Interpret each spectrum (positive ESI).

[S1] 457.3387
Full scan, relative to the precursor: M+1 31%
small peaks: 439.355	432.411	379.428	281.223 [C16H29N2O2+]	199.180 [C11H23N2O+]	177.054	155.008 [C5H3N2O4+]	142.908	118.874	84.081 [C5H10N+]	63.066
mid-size peaks: 326.243 [C17H32N3O3+]	72.081 [C4H10N+]
big peaks: 245.186 [C12H25N2O3+]	213.160 [C11H21N2O2+]	185.165 [C10H21N2O+]	86.097 [C5H12N+]
-> Ion C23H45N4O5+, likely [M+H]+ of C23H44N4O5; structure open. Eluted at 687 s. CE 30.

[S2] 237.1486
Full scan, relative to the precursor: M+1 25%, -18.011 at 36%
mid-size peaks: 201.127 [C14H17O+ (2 H2O lost)]	191.144 [C13H19O+ (CH2O2 lost)]	159.118 [C12H15+ (C2H6O3 lost)]	135.081 [C9H11O+]	121.065 [C8H9O+]	117.070 [C9H9+]	107.086 [C8H11+]	107.049 [C7H7O+]	69.070 [C5H9+]
big peaks: 237.148 [precursor]	219.139 [C14H19O2+ (H2O lost)]	177.128 [C12H17O+ (C2H4O2 lost)]
-> Ion formula C14H21O3+; adduct and structure open. Eluted at 687 s. CE 30.
Ranked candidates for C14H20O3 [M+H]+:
  CCCC=CC=CC1=C(CO)C(=O)CC(O)C1 22%
  CC1C(=O)C=C2CCCCC2C1CCC(=O)O 3%
  something else 75%

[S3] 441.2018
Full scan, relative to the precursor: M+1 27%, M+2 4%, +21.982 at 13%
small peaks: 441.202 [precursor]	291.134 [C15H19N2O4+]	248.128 [C14H18NO3+]
mid-size peaks: 265.155 [C14H21N2O3+]	145.028 [C9H5O2+]
big peaks: 177.055 [C10H9O3+]
-> Tentative: Diferuloyl putrescine (C24H28N2O6, [M+H]+), COc1cc(C=CC(=O)NCCCCNC(=O)C=Cc2ccc(O)c(OC)c2)ccc1O, or a close isomer. Eluted at 688 s. CE 30.

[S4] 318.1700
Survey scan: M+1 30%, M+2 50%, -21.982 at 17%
small peaks: 236.174	180.169	128.965	121.101 [C9H13+]	115.149 [C8H19+]	57.985	53.962
mid-size peaks: 318.172 [precursor]	192.066 [C10H10NO3+]
big peaks: 300.160 [C18H22NO3+ (H2O lost)]	220.097 [C12H14NO3+ (C6H10O lost)]	206.081 [C11H12NO3+]
-> Ion formula C18H24NO4+; adduct and structure open. Eluted at 688 s. CE 30.

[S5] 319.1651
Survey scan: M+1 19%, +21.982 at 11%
small peaks: 291.169	259.143 [C15H19N2O2+ (C2H4O2 lost)]	176.071 [C10H10NO2+]	149.083	124.076 [C7H10NO+]
mid-size peaks: 319.165 [precursor]
big peaks: 301.155 [C17H21N2O3+ (H2O lost)]	273.160 [C16H21N2O2+ (CH2O2 lost)]	194.081 [C10H12NO3+]	166.086 [C9H12NO2+]	148.076 [C9H10NO+]
-> Ion C17H23N2O4+, likely [M+H]+ of C17H22N2O4; structure open. Eluted at 691 s. CE 30.

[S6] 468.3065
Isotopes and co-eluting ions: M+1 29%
small peaks: 125.096	97.101	95.060 [C5H7N2+]	71.085 [C5H11+]	52.035	52.032
mid-size peaks: 110.071 [C5H8N3+]
big peaks: 468.307 [precursor]	156.077 [C6H10N3O2+]
-> Ion formula C24H42N3O6+; adduct and structure open. Eluted at 692 s. CE 30.

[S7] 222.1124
small peaks: 113.060 [C6H9O2+]	94.065 [C6H8N+]	57.929
mid-size peaks: 222.113 [precursor]	148.112 [C10H14N+ (C2H2O3 lost)]	110.060 [C6H8NO+]	82.066 [C5H8N+]
big peaks: 194.118 [C11H16NO2+ (CO lost)]	138.055 [C7H8NO2+ (C5H8O lost)]
-> Ion C12H16NO3+, likely [M+H]+ of C12H15NO3; structure open. Eluted at 692 s. CE 30.
Ranked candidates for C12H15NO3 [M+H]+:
  CCC(C)C1C(=O)OCc2ccc(C=O)n21 42%
  Cc1ccc(C=O)n1C1C(=O)OC(C)C1C (in silico) 3%
  something else 55%

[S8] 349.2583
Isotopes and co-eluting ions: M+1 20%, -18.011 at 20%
small peaks: 203.128 [C10H19O4+]	149.132 [C11H17+]	147.117 [C11H15+]	97.101 [C7H13+]	85.065 [C5H9O+]	79.054 [C6H7+]	71.049 [C4H7O+]	69.070 [C5H9+]
mid-size peaks: 313.238 [C18H33O4+ (2 H2O lost)]	259.206 [C18H27O+ (H10O5 lost)]	185.117 [C10H17O3+]	139.112 [C9H15O+]	135.117 [C10H15+]	121.101 [C9H13+]	109.101 [C8H13+]	107.086 [C8H11+]	95.086 [C7H11+]	93.070 [C7H9+]	81.070 [C6H9+]	67.054 [C5H7+]
big peaks: 295.227 [C18H31O3+ (3 H2O lost)]	277.216 [C18H29O2+ (H8O4 lost)]
-> Ion C18H37O6+, likely [M+H]+ of C18H36O6; structure open. Eluted at 693 s. CE 30.

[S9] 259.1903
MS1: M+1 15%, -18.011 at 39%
mid-size peaks: 243.168	241.178	163.149 [C12H19+ (C2H8O4 lost)]	159.117 [C12H15+]	145.101 [C11H13+]	135.117 [C10H15+]	131.085 [C10H11+]	107.086 [C8H11+]	97.101 [C7H13+]	93.070 [C7H9+]	91.055 [C7H7+]	79.054 [C6H7+]	69.070 [C5H9+]
big peaks: 223.170 [C14H23O2+ (2 H2O lost)]	205.159 [C14H21O+ (3 H2O lost)]	187.149 [C14H19+ (H8O4 lost)]	177.164 [C13H21+ (CH6O4 lost)]	121.101 [C9H13+]	109.101 [C8H13+]	95.086 [C7H11+]	81.070 [C6H9+]	67.054 [C5H7+]
-> Ion C14H27O4+, likely [M+H]+ of C14H26O4; structure open. Eluted at 694 s. CE 30.

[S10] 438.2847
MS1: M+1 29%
small peaks: 406.816	349.249	223.107	95.086 [C7H11+]	93.070 [C7H9+]
big peaks: 438.286 [precursor]	124.039 [C6H6NO2+]
-> Ion formula C24H40NO6+; adduct and structure open. This ion alone may not settle the call. Eluted at 694 s. CE 30.

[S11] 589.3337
small peaks: 116.023
mid-size peaks: 458.239 [C23H32N5O5+]	440.225	430.244 [C19H34N4O7+•]	405.213 [C20H29N4O5+]	318.181 [C17H24N3O3+]	301.155 [C17H21N2O3+]	249.302	246.124 [C13H16N3O2+]	242.750	157.133 [C8H17N2O+]	153.057 [C11H7N+•]	132.081 [C9H10N+]	129.102 [C6H13N2O+]	128.892	85.040 [C3H5N2O+]	84.081 [C5H10N+]	72.081 [C4H10N+]	70.065 [C4H8N+]
big peaks: 274.119 [C14H16N3O3+]	159.092 [C10H11N2+]	86.097 [C5H12N+]
-> Ion C29H45N6O7+, likely [M+H]+ of C29H44N6O7; structure open. Likely class: Polypeptides. Eluted at 695 s. CE 30.

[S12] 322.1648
small peaks: 229.123 [C15H17O2+ (C2H7NO3 lost)]	203.107 [C13H15O2+]	184.097 [C9H14NO3+]	109.065	76.039 [C2H6NO2+]
mid-size peaks: 322.164 [precursor]	172.097 [C8H14NO3+]
big peaks: 247.133 [C15H19O3+ (C2H5NO2 lost)]	151.076 [C9H11O2+]
-> Ion formula C17H24NO5+; adduct and structure open. Eluted at 697 s. CE 30.

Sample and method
Acquired on: Thermo Q Exactive Orbitrap
Run type: pooled QC
This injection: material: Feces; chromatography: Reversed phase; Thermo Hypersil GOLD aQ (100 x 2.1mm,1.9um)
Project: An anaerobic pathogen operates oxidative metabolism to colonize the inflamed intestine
